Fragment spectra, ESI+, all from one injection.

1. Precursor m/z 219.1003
major, >30% | 219.1001 [C13H15O3+ (precursor)]
moderate, 5-30% | 131.0809; 141.0858; 159.0782 [C11H11O+ (C2H4O2 lost)]; 163.0760 [C10H11O2+ (C3H4O lost)]; 174.0656; 189.0906 [C12H13O2+ (CH2O lost)]; 201.0880 [C13H13O2+ (H2O lost)]
minor, <5% | 187.0726 [C12H11O2+ (CH4O lost)]; 188.0794
Result: Ion formula probably C13H15O3+. Estimated probability 0.59. It comes off at 2.5 min.

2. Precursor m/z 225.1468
major, >30% | 207.1368 [C13H19O2+ (H2O lost)]; 225.1456 [C13H21O3+ (precursor)]
moderate, 5-30% | 99.0424 [C5H7O2+ (C8H14O lost)]; 137.0925; 149.0941 [C10H13O+ (C3H8O2 lost)]; 189.1246 [C13H17O+ (2 H2O lost)]; 208.1402; 209.1520
minor, <5% | 123.0814 [C8H11O+ (C5H10O2 lost)]; 165.1248
Result: C13H21O3+; most likely C13H20O3 as [M+H]+. No structure assigned. Estimated probability 0.90. It comes off at 2.9 min.

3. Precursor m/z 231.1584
major, >30% | 203.1262 [C10H19O4+ (C2H4 lost)]
moderate, 5-30% | 83.0818; 111.0741; 129.0869; 139.0693; 157.0818; 157.1212 [C9H17O2+ (C3H6O2 lost)]; 158.1225; 185.1175 [C10H17O3+ (C2H6O lost)]; 204.1305
Result: C12H23O4+; most likely C12H22O4 as [M+H]+. No structure assigned. Estimated probability 0.94. It comes off at 4.1 min.
Structure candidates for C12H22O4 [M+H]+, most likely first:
  Diethyl suberate, CCOC(=O)CCCCCCC(=O)OCC: 0.39
  10-ethoxy-10-oxodecanoic acid, CCOC(=O)CCCCCCCCC(=O)O: 0.04
  diethyl 2-pentylpropanedioate, CCCCCC(C(=O)OCC)C(=O)OCC: 0.03
  something else: 0.54

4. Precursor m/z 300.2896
major, >30% | 300.2893 [C18H38NO2+ (precursor)]
moderate, 5-30% | 282.2802 [C18H36NO+ (H2O lost)]; 283.2627 [C18H35O2+ (NH3 lost)]
minor, <5% | 95.0829; 97.0974; 147.1107; 239.2368 [C16H31O+ (C2H7NO lost)]; 245.2252; 263.2378; 284.2629
Result: The ion is C18H38NO2+. Estimated probability 1.00. It comes off at 5.0 min.
Structure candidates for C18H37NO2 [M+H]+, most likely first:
  Palmitoylethanolamide, CCCCCCCCCCCCCCCC(=O)NCCO: 0.22
  something else: 0.78

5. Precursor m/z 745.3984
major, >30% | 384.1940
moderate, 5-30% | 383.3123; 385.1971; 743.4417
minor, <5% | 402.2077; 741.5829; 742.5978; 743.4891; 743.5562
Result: The ion is C48H54N2NaO4+. Class: Benzene and substituted derivatives. Estimated probability 0.92. It comes off at 5.2 min.

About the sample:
Species: Homo sapiens
Acquired on: maXis
Sample: clinical group: healthy; material: skin
Dataset: DrugMetabolism
Keywords: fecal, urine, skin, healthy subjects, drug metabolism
